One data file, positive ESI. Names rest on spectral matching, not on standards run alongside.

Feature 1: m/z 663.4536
327.0778 : 24
383.1405 : 38 = C22H24O4P+
439.2031 : 58 = C26H32O4P+
495.2656 : 100 = C30H40O4P+
551.3284 : 53 = C34H48O4P+
607.3909 : 26 = C38H56O4P+ loss of C4H8
663.4507 : 7 = C42H64O4P+ precursor
What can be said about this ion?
Level 2: Tris(2,4-di-tert-butylphenyl)phosphate | C42H63O4P | [M+H]+ | CC(C)(C)c1ccc(OP(=O)(Oc2ccc(C(C)(C)C)cc2C(C)(C)C)Oc2ccc(C(C)(C)C)cc2C(C)(C)C)c(C(C)(C)C)c1. Compound class: Organic acids and derivatives > Organic phosphoric acids and derivatives. Retention time: 784 s.

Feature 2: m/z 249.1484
93.0702 : 11 = C7H9+
95.0493 : 10 = C6H7O+
105.0704 : 21 = C8H9+
107.0855 : 13 = C8H11+
109.0646 : 12 = C7H9O+
119.0858 : 38 = C9H11+
121.0646 : 11 = C8H9O+
121.1008 : 10
131.0857 : 19 = C10H11+
133.1013 : 26
135.0796 : 14
143.0854 : 27 = C11H11+
145.1011 : 22
147.0804 : 15 = C10H11O+
147.1170 : 17 = C11H15+
149.0956 : 10
157.1010 : 21
159.1169 : 21
161.0958 : 27
161.1327 : 21 = C12H17+ loss of C3H4O3
171.1171 : 17 = C13H15+ loss of C2H6O3
173.0963 : 16
175.0758 : 18 = C11H11O2+ loss of C4H10O
175.1117 : 30 = C12H15O+ loss of C3H6O2
175.1474 : 14 = C13H19+ loss of C2H2O3
185.1326 : 27 = C14H17+ loss of CH2O2 + H2O
189.0903 : 26 = C12H13O2+ loss of C3H8O
189.1273 : 39 = C13H17O+ loss of C2H4O2
191.1059 : 10 = C12H15O2+ loss of C3H6O
203.1059 : 23 = C13H15O2+ loss of C2H6O
203.1432 : 50 = C14H19O+ loss of CH2O2
204.1006 : 13
213.1278 : 22 = C15H17O+ loss of 2 H2O
231.0986 : 18
231.1376 : 61 = C15H19O2+ loss of H2O
249.1476 : 100 = C15H21O3+ precursor
Identity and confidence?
Ion C15H21O3+, likely [M+H]+ of C15H20O3; structure open. Likely class: Prenol lipids. Retention time: 818 s.

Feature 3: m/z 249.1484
93.0699 : 12 = C7H9+
95.0856 : 12 = C7H11+
105.0701 : 23 = C8H9+
107.0858 : 19 = C8H11+
109.0647 : 12 = C7H9O+
119.0857 : 27 = C9H11+
121.0643 : 11 = C8H9O+
123.0799 : 12
131.0858 : 17 = C10H11+
133.0641 : 11 = C9H9O+
133.1010 : 24
135.0798 : 13
143.0855 : 21 = C11H11+
145.1012 : 21
147.0805 : 21 = C10H11O+
147.1169 : 20 = C11H15+
157.1013 : 21
159.1169 : 16
161.0960 : 36
161.1326 : 19 = C12H17+ loss of C3H4O3
171.1170 : 16 = C13H15+ loss of C2H6O3
173.0957 : 14
175.0748 : 13 = C11H11O2+ loss of C4H10O
175.1117 : 27 = C12H15O+ loss of C3H6O2
175.1484 : 22 = C13H19+ loss of C2H2O3
185.0954 : 11 = C13H13O+ loss of C2H8O2
185.1327 : 27 = C14H17+ loss of CH2O2 + H2O
189.0907 : 28 = C12H13O2+ loss of C3H8O
189.1273 : 37 = C13H17O+ loss of C2H4O2
203.1064 : 22 = C13H15O2+ loss of C2H6O
203.1431 : 50 = C14H19O+ loss of CH2O2
204.1008 : 13
213.1276 : 14 = C15H17O+ loss of 2 H2O
231.1007 : 22
231.1373 : 66 = C15H19O2+ loss of H2O
249.1474 : 100 = C15H21O3+ precursor
Annotation?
Ion C15H21O3+, likely [M+H]+ of C15H20O3; structure open. Likely class: Prenol lipids. Retention time: 846 s.

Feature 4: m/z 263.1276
95.0861 : 15 = C7H11+
105.0701 : 25 = C8H9+
119.0857 : 29 = C9H11+
131.0859 : 17 = C10H11+
133.1015 : 20
143.0859 : 23 = C11H11+
145.1011 : 23
147.0805 : 22 = C10H11O+
147.1169 : 23 = C11H15+
149.0959 : 16
157.1013 : 39
159.1171 : 16
161.0599 : 15 = C10H9O2+
161.0962 : 32
161.1329 : 17 = C12H17+
171.1170 : 27 = C13H15+ loss of C2H4O4
173.1330 : 15 = C13H17+ loss of C2H2O4
175.0758 : 21 = C11H11O2+ loss of C4H8O2
175.1118 : 40 = C12H15O+ loss of C3H4O3
175.1486 : 16 = C13H19+ loss of C2O4
185.0963 : 24 = C13H13O+ loss of C2H6O3
185.1331 : 15 = C14H17+ loss of CH2O4
189.0905 : 26 = C12H13O2+ loss of C3H6O2
189.1275 : 28 = C13H17O+ loss of C2H2O3
199.1120 : 46 = C14H15O+ loss of CH2O2 + H2O
203.0707 : 17 = C12H11O3+ loss of C3H8O
203.1061 : 62 = C13H15O2+ loss of C2H4O2
203.1434 : 37
217.1222 : 69 = C14H17O2+ loss of CH2O2
217.1590 : 19
221.1186 : 15
227.1073 : 16 = C15H15O2+ loss of 2 H2O
245.0828 : 14
245.1165 : 61 = C15H17O3+ loss of H2O
245.1540 : 35
263.1294 : 100 = C15H19O4+ precursor
Annotation?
Ion formula C15H19O4+; adduct and structure open. Retention time: 853 s.

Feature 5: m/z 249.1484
93.0705 : 11 = C7H9+
95.0861 : 14 = C7H11+
97.0653 : 10
105.0703 : 18 = C8H9+
107.0860 : 19 = C8H11+
109.0651 : 10 = C7H9O+
119.0859 : 26 = C9H11+
121.1014 : 10
123.0808 : 11
131.0854 : 13 = C10H11+
133.0649 : 11 = C9H9O+
133.1013 : 26
135.0807 : 13
143.0856 : 19 = C11H11+
145.1013 : 23
147.0805 : 19 = C10H11O+
147.1167 : 19 = C11H15+
157.1010 : 22
159.1166 : 18
161.0957 : 30
161.1330 : 20 = C12H17+ loss of C3H4O3
171.1171 : 18 = C13H15+ loss of C2H6O3
173.0957 : 13
175.0756 : 17 = C11H11O2+ loss of C4H10O
175.1118 : 30 = C12H15O+ loss of C3H6O2
175.1483 : 14 = C13H19+ loss of C2H2O3
185.1329 : 26 = C14H17+ loss of CH2O2 + H2O
189.0904 : 26 = C12H13O2+ loss of C3H8O
189.1273 : 40 = C13H17O+ loss of C2H4O2
203.1064 : 25 = C13H15O2+ loss of C2H6O
203.1436 : 48 = C14H19O+ loss of CH2O2
204.1016 : 15
213.1267 : 18 = C15H17O+ loss of 2 H2O
231.1000 : 18
231.1377 : 72 = C15H19O2+ loss of H2O
249.1471 : 100 = C15H21O3+ precursor
Annotation?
Tentative: parthenolide (C15H20O3, [M+H]+), C=C1C(=O)OC2C1CCC(C)=CCCC1(C)OC21, or a close isomer. Ambiguous: Damsin (C=C1C(=O)OC2C1CCC(C)C1CCC(=O)C12C) fits too. Belongs to Lipids and lipid-like molecules > Prenol lipids. Retention time: 830 s.

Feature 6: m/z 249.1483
91.0544 : 11 = C7H7+
93.0701 : 11 = C7H9+
95.0855 : 13 = C7H11+
105.0704 : 21 = C8H9+
107.0860 : 17 = C8H11+
119.0857 : 22 = C9H11+
121.0643 : 12 = C8H9O+
121.1009 : 13
131.0851 : 14 = C10H11+
133.1016 : 21
135.0798 : 13
143.0854 : 20 = C11H11+
145.1011 : 21
147.0807 : 26 = C10H11O+
147.1168 : 21 = C11H15+
149.0954 : 12
151.0741 : 11
157.1012 : 19
159.1168 : 21
161.0961 : 33
161.1324 : 19 = C12H17+ loss of C3H4O3
171.1165 : 17 = C13H15+ loss of C2H6O3
173.0964 : 16
175.0746 : 12 = C11H11O2+ loss of C4H10O
175.1119 : 24 = C12H15O+ loss of C3H6O2
175.1483 : 16 = C13H19+ loss of C2H2O3
185.1324 : 29 = C14H17+ loss of CH2O2 + H2O
189.0907 : 26 = C12H13O2+ loss of C3H8O
189.1276 : 35 = C13H17O+ loss of C2H4O2
203.1062 : 28 = C13H15O2+ loss of C2H6O
203.1429 : 46 = C14H19O+ loss of CH2O2
204.1016 : 15
213.1273 : 19 = C15H17O+ loss of 2 H2O
231.1001 : 17
231.1375 : 59 = C15H19O2+ loss of H2O
249.1473 : 100 = C15H21O3+ precursor
Identity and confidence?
Ion C15H21O3+, likely [M+H]+ of C15H20O3; structure open. Likely class: Prenol lipids. Retention time: 852 s.

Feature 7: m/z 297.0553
81.0453 : 5 = C4H5N2+
82.9454 : 2
84.9601 : 3
107.0858 : 2
109.0763 : 8 = C6H9N2+
121.1012 : 2
137.0594 : 2
145.1012 : 2
149.0960 : 2
157.1014 : 2
158.9762 : 38 = C7H5Cl2+
159.1167 : 2
163.1115 : 2
172.9916 : 8 = C8H7Cl2+
173.1328 : 2
176.0386 : 14 = C11H9Cl+•
176.9380 : 2
184.9920 : 3 = C9H7Cl2+
187.1119 : 2
191.1066 : 2
199.0076 : 2 = C10H9Cl2+ loss of C4H6N2O
200.9867 : 19 = C9H7Cl2O+ loss of C5H8N2
204.9328 : 3
211.0075 : 2 = C11H9Cl2+ loss of C3H6N2O
214.9172 : 2
219.1011 : 2
219.1379 : 3
232.9280 : 10
233.1170 : 2
233.1529 : 2
250.9384 : 5
255.0083 : 18 = C11H9Cl2N2O+ loss of C3H6
261.1480 : 2
279.1232 : 2
279.1590 : 2
297.0553 : 100 = C14H15Cl2N2O+ precursor
Identity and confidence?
[M+H]+ of C14H14Cl2N2O. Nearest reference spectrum imazalil, C=CCOC(Cn1ccnc1)c1ccc(Cl)cc1Cl; the fit is partial, so an isomer is as likely. Class: Benzenoids / Benzene and substituted derivatives. Retention time: 819 s.

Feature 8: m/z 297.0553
81.0451 : 3 = C4H5N2+
81.0703 : 2
82.9454 : 2
95.0860 : 2
105.0701 : 2
107.0858 : 2
109.0763 : 8 = C6H9N2+
109.1013 : 2
119.0859 : 2
133.1011 : 2
139.0753 : 2
145.1010 : 3
147.0804 : 2
158.9763 : 38 = C7H5Cl2+
161.0963 : 2
163.0759 : 2
163.1116 : 2
172.9923 : 9 = C8H7Cl2+
173.0959 : 2
175.1114 : 2
176.0388 : 14 = C11H9Cl+•
184.9916 : 4 = C9H7Cl2+
191.1065 : 2
191.1432 : 2
200.9867 : 24 = C9H7Cl2O+ loss of C5H8N2
201.1277 : 3
205.1223 : 2
211.0073 : 2 = C11H9Cl2+ loss of C3H6N2O
214.9178 : 2
219.1018 : 2
219.1380 : 2
232.9285 : 8
250.9382 : 4
255.0086 : 18 = C11H9Cl2N2O+ loss of C3H6
261.1489 : 3
297.0555 : 100 = C14H15Cl2N2O+ precursor
What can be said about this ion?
C14H14Cl2N2O, [M+H]+: imazalil or an isomer (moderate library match). C=CCOC(Cn1ccnc1)c1ccc(Cl)cc1Cl. Class: Benzenoids / Benzene and substituted derivatives. Retention time: 840 s.

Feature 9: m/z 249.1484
93.0699 : 10 = C7H9+
95.0856 : 12 = C7H11+
105.0702 : 21 = C8H9+
107.0859 : 19 = C8H11+
109.0647 : 12 = C7H9O+
119.0857 : 23 = C9H11+
121.1007 : 10
123.0802 : 10
131.0850 : 10 = C10H11+
133.1009 : 25
135.0804 : 16
137.0953 : 10 = C9H13O+
143.0851 : 15 = C11H11+
145.1009 : 21
147.0805 : 25 = C10H11O+
147.1165 : 21 = C11H15+
157.1013 : 24
159.1169 : 17
161.0963 : 31
161.1326 : 23 = C12H17+ loss of C3H4O3
171.1170 : 21 = C13H15+ loss of C2H6O3
173.0952 : 10
175.0753 : 18 = C11H11O2+ loss of C4H10O
175.1118 : 34 = C12H15O+ loss of C3H6O2
175.1480 : 17 = C13H19+ loss of C2H2O3
185.1325 : 23 = C14H17+ loss of CH2O2 + H2O
189.0908 : 28 = C12H13O2+ loss of C3H8O
189.1273 : 35 = C13H17O+ loss of C2H4O2
203.1056 : 23
203.1428 : 52 = C14H19O+ loss of CH2O2
204.1010 : 10
213.1269 : 14 = C15H17O+ loss of 2 H2O
231.0640 : 10
231.1005 : 16
231.1372 : 76 = C15H19O2+ loss of H2O
249.1472 : 100 = C15H21O3+ precursor
Identity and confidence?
Ion C15H21O3+, likely [M+H]+ of C15H20O3; structure open. Likely class: Prenol lipids. Retention time: 824 s.

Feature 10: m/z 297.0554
81.0452 : 4 = C4H5N2+
95.0858 : 2
109.0763 : 11 = C6H9N2+
119.0856 : 2
121.1015 : 2
131.0857 : 3
139.0751 : 2
145.1009 : 2
149.0964 : 2
158.9762 : 43 = C7H5Cl2+
159.1166 : 2
172.9918 : 9 = C8H7Cl2+
173.0960 : 3
173.1326 : 2
176.0386 : 15 = C11H9Cl+•
177.0910 : 3
177.1273 : 2
184.9923 : 4 = C9H7Cl2+
191.1066 : 3
199.0071 : 2 = C10H9Cl2+ loss of C4H6N2O
200.9866 : 22 = C9H7Cl2O+ loss of C5H8N2
201.1279 : 2
211.0079 : 2 = C11H9Cl2+ loss of C3H6N2O
219.1016 : 2
219.1377 : 2
232.9279 : 8
250.9379 : 4
255.0083 : 18 = C11H9Cl2N2O+ loss of C3H6
261.1484 : 3
279.1245 : 2
279.1598 : 3
297.0555 : 100 = C14H15Cl2N2O+ precursor
What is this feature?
Formula C14H14Cl2N2O, ion [M+H]+. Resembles imazalil (C=CCOC(Cn1ccnc1)c1ccc(Cl)cc1Cl) but not peak for peak; possibly an isomer. Class: Benzenoids / Benzene and substituted derivatives. Retention time: 830 s.

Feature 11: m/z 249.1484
81.0701 : 10 = C6H9+
93.0699 : 11 = C7H9+
95.0857 : 13 = C7H11+
105.0701 : 24 = C8H9+
107.0857 : 14 = C8H11+
119.0859 : 26 = C9H11+
121.1011 : 10
123.0800 : 11
131.0852 : 14 = C10H11+
133.1013 : 30
135.0809 : 17
143.0856 : 18 = C11H11+
145.1012 : 30
147.0804 : 23 = C10H11O+
147.1162 : 14 = C11H15+
149.0953 : 11
151.0749 : 11 = C9H11O2+ loss of C6H10O
157.1014 : 22
159.1168 : 16
161.0961 : 44
161.1327 : 17 = C12H17+ loss of C3H4O3
171.1168 : 17 = C13H15+ loss of C2H6O3
173.0963 : 17
175.0757 : 15 = C11H11O2+ loss of C4H10O
175.1118 : 33 = C12H15O+ loss of C3H6O2
175.1483 : 17 = C13H19+ loss of C2H2O3
185.1325 : 35 = C14H17+ loss of CH2O2 + H2O
189.0907 : 23 = C12H13O2+ loss of C3H8O
189.1275 : 42 = C13H17O+ loss of C2H4O2
203.1061 : 25 = C13H15O2+ loss of C2H6O
203.1428 : 52 = C14H19O+ loss of CH2O2
204.1013 : 18
213.1279 : 16 = C15H17O+ loss of 2 H2O
231.0999 : 23
231.1374 : 69 = C15H19O2+ loss of H2O
249.1475 : 100 = C15H21O3+ precursor
What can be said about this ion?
Ion C15H21O3+, likely [M+H]+ of C15H20O3; structure open. Likely class: Prenol lipids. Retention time: 835 s.

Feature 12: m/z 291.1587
105.0704 : 21 = C8H9+
107.0858 : 20 = C8H11+
131.0859 : 18 = C10H11+
145.1012 : 20
157.1019 : 21
159.1172 : 19
161.0961 : 24
171.1166 : 34 = C13H15+
173.0964 : 22
173.1327 : 18 = C13H17+
175.0756 : 18 = C11H11O2+
175.1128 : 19 = C12H15O+
185.0963 : 25 = C13H13O+
185.1331 : 26 = C14H17+
187.1123 : 21 = C13H15O+
189.0916 : 26 = C12H13O2+
189.1280 : 25 = C13H17O+
199.1124 : 24 = C14H15O+ loss of C3H8O3
199.1487 : 18 = C15H19+ loss of C2H4O4
203.1072 : 26 = C13H15O2+ loss of C4H8O2
203.1436 : 21 = C14H19O+ loss of C3H4O3
213.0919 : 18 = C14H13O2+ loss of C3H10O2
213.1269 : 30 = C15H17O+ loss of C2H6O3
217.1225 : 27 = C14H17O2+ loss of C3H6O2
227.1066 : 21 = C15H15O2+ loss of C2H8O2
227.1435 : 26 = C16H19O+ loss of CH2O2 + H2O
231.1011 : 28 = C14H15O3+ loss of C3H8O
231.1378 : 43 = C15H19O2+ loss of C2H4O2
245.1175 : 18 = C15H17O3+ loss of C2H6O
245.1535 : 33 = C16H21O2+ loss of CH2O2
249.1849 : 42
255.1384 : 26 = C17H19O2+ loss of 2 H2O
273.1143 : 29
273.1494 : 65 = C17H21O3+ loss of H2O
273.1851 : 30
291.1600 : 100 = C17H23O4+ precursor
Which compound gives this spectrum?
Ion formula C17H23O4+; adduct and structure open. Retention time: 830 s.

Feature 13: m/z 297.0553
81.0453 : 5 = C4H5N2+
84.9600 : 2
93.0704 : 2
105.0701 : 2
109.0648 : 2
109.0764 : 10 = C6H9N2+
121.0648 : 2
135.0804 : 2
145.1010 : 3
149.0960 : 2
158.9763 : 42 = C7H5Cl2+
159.1167 : 2
172.9919 : 9 = C8H7Cl2+
173.0959 : 2
176.0387 : 13 = C11H9Cl+•
177.0907 : 3
184.9920 : 4 = C9H7Cl2+
187.1121 : 2
191.1069 : 3
199.0071 : 2 = C10H9Cl2+ loss of C4H6N2O
200.9867 : 18 = C9H7Cl2O+ loss of C5H8N2
205.1222 : 2
211.0079 : 2 = C11H9Cl2+ loss of C3H6N2O
214.9172 : 2
219.1376 : 2
232.9282 : 8
250.9379 : 3
255.0084 : 17 = C11H9Cl2N2O+ loss of C3H6
261.1479 : 2
279.1248 : 2
297.0554 : 100 = C14H15Cl2N2O+ precursor
Identity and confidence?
C14H14Cl2N2O, [M+H]+: imazalil or an isomer (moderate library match). C=CCOC(Cn1ccnc1)c1ccc(Cl)cc1Cl. (Benzenoids > Benzene and substituted derivatives). Retention time: 824 s.

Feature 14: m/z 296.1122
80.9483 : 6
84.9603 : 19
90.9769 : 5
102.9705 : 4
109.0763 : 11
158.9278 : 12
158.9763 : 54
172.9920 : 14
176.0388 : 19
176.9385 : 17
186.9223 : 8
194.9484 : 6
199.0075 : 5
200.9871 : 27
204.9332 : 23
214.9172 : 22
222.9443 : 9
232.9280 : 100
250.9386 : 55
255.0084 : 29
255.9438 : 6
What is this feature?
No annotation. Retention time: 803 s.

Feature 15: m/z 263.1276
81.0706 : 19 = C6H9+
95.0862 : 19 = C7H11+
105.0704 : 17 = C8H9+
107.0858 : 24 = C8H11+
119.0858 : 29 = C9H11+
123.0807 : 18
131.0858 : 20 = C10H11+
133.1010 : 26
135.0807 : 16
143.0858 : 25 = C11H11+
145.1010 : 26
147.0801 : 28 = C10H11O+
147.1169 : 17 = C11H15+
149.0964 : 15
157.1011 : 27
159.0809 : 15 = C11H11O+
159.1170 : 24
161.0600 : 17 = C10H9O2+
161.0963 : 35
171.1172 : 29 = C13H15+ loss of C2H4O4
173.1331 : 17 = C13H17+ loss of C2H2O4
175.0758 : 22 = C11H11O2+ loss of C4H8O2
175.1120 : 51 = C12H15O+ loss of C3H4O3
185.0966 : 18 = C13H13O+ loss of C2H6O3
185.1328 : 19 = C14H17+ loss of CH2O4
189.0908 : 33 = C12H13O2+ loss of C3H6O2
189.1274 : 35 = C13H17O+ loss of C2H2O3
199.1117 : 39 = C14H15O+ loss of CH2O2 + H2O
203.1060 : 64 = C13H15O2+ loss of C2H4O2
203.1437 : 38
217.1223 : 78 = C14H17O2+ loss of CH2O2
217.1587 : 28
227.1069 : 29 = C15H15O2+ loss of 2 H2O
245.1161 : 73
245.1536 : 51
263.1294 : 100 = C15H19O4+ precursor
Best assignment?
Ion formula C15H19O4+; adduct and structure open. Retention time: 834 s.

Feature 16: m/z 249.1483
81.0706 : 15 = C6H9+
91.0549 : 14 = C7H7+
93.0705 : 12 = C7H9+
105.0704 : 27 = C8H9+
107.0860 : 18 = C8H11+
109.0650 : 13 = C7H9O+
119.0859 : 41 = C9H11+
121.1015 : 17
131.0860 : 16 = C10H11+
133.1014 : 30
135.0810 : 15
143.0857 : 24 = C11H11+
145.1013 : 34
147.0802 : 31 = C10H11O+
147.1166 : 23 = C11H15+
157.1011 : 28
159.1169 : 25
161.0963 : 38
161.1323 : 31 = C12H17+ loss of C3H4O3
171.1170 : 33 = C13H15+ loss of C2H6O3
173.0964 : 15
175.0754 : 24 = C11H11O2+ loss of C4H10O
175.1118 : 43 = C12H15O+ loss of C3H6O2
175.1475 : 19 = C13H19+ loss of C2H2O3
185.1323 : 35 = C14H17+ loss of CH2O2 + H2O
189.0904 : 32 = C12H13O2+ loss of C3H8O
189.1274 : 41 = C13H17O+ loss of C2H4O2
203.1067 : 28 = C13H15O2+ loss of C2H6O
203.1428 : 59 = C14H19O+ loss of CH2O2
204.1029 : 17
207.1382 : 13
213.1278 : 27 = C15H17O+ loss of 2 H2O
217.1217 : 13
231.1014 : 29
231.1380 : 79 = C15H19O2+ loss of H2O
249.1467 : 100 = C15H21O3+ precursor
Best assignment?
[M+H]+ of C15H20O3. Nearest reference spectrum parthenolide, C=C1C(=O)OC2C1CCC(C)=CCCC1(C)OC21; the fit is partial, so an isomer is as likely. The isomer Damsin (C=C1C(=O)OC2C1CCC(C)C1CCC(=O)C12C) fits about as well. (Lipids and lipid-like molecules / Prenol lipids). Retention time: 813 s.

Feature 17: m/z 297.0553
81.0454 : 5 = C4H5N2+
107.0859 : 2
109.0763 : 10 = C6H9N2+
119.0857 : 2
123.0805 : 2
131.0854 : 2
133.1015 : 2
135.0804 : 3
145.1011 : 2
147.0807 : 2
149.0961 : 2
158.9763 : 35 = C7H5Cl2+
159.1165 : 2
163.1117 : 2
172.9922 : 9 = C8H7Cl2+
173.1321 : 2
176.0387 : 14 = C11H9Cl+•
177.0912 : 2
184.9921 : 3 = C9H7Cl2+
191.1066 : 3
200.9868 : 20 = C9H7Cl2O+ loss of C5H8N2
201.0910 : 2
201.1278 : 3
205.1226 : 2
211.0080 : 2 = C11H9Cl2+ loss of C3H6N2O
219.1378 : 2
232.9283 : 4
233.1173 : 3
233.1531 : 2
237.1125 : 2
250.9384 : 3
255.0087 : 16 = C11H9Cl2N2O+ loss of C3H6
261.1491 : 2
279.1240 : 2
279.1602 : 2
297.0555 : 100 = C14H15Cl2N2O+ precursor
Identity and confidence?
[M+H]+ of C14H14Cl2N2O. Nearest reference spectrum imazalil, C(C(OCC=C)c1ccc(Cl)cc1Cl)n1ccnc1; the fit is partial, so an isomer is as likely. Compound class: Benzenoids > Benzene and substituted derivatives. Retention time: 852 s.

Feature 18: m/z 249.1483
91.0549 : 14 = C7H7+
93.0706 : 14 = C7H9+
95.0860 : 16 = C7H11+
105.0704 : 20 = C8H9+
107.0857 : 17 = C8H11+
109.0652 : 11 = C7H9O+
119.0856 : 28 = C9H11+
123.0807 : 11
131.0858 : 15 = C10H11+
133.1012 : 25
135.0811 : 15
143.0853 : 20 = C11H11+
145.1012 : 28
147.0804 : 20 = C10H11O+
147.1167 : 19 = C11H15+
157.1016 : 25
159.1172 : 14
161.0961 : 33
161.1326 : 22 = C12H17+ loss of C3H4O3
171.1169 : 13 = C13H15+ loss of C2H6O3
173.0960 : 17
175.0752 : 16 = C11H11O2+ loss of C4H10O
175.1118 : 32 = C12H15O+ loss of C3H6O2
175.1487 : 14 = C13H19+ loss of C2H2O3
185.1326 : 25 = C14H17+ loss of CH2O2 + H2O
189.0905 : 28 = C12H13O2+ loss of C3H8O
189.1273 : 37 = C13H17O+ loss of C2H4O2
191.1070 : 13 = C12H15O2+ loss of C3H6O
193.1237 : 11
203.1066 : 22 = C13H15O2+ loss of C2H6O
203.1431 : 45 = C14H19O+ loss of CH2O2
204.1024 : 14
213.1271 : 17 = C15H17O+ loss of 2 H2O
231.0998 : 25
231.1377 : 69 = C15H19O2+ loss of H2O
249.1475 : 100 = C15H21O3+ precursor
What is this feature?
Ion C15H21O3+, likely [M+H]+ of C15H20O3; structure open. Likely class: Prenol lipids. Retention time: 841 s.

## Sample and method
Source given for the study: environmental samples
MS platform: Q Exactive
Study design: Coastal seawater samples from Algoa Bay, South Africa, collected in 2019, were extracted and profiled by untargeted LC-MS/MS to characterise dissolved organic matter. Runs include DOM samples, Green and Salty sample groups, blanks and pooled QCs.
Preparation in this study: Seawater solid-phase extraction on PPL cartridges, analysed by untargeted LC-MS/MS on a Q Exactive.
Material: coastal sea water DOM
Extract: PPL solid-phase extraction
Study: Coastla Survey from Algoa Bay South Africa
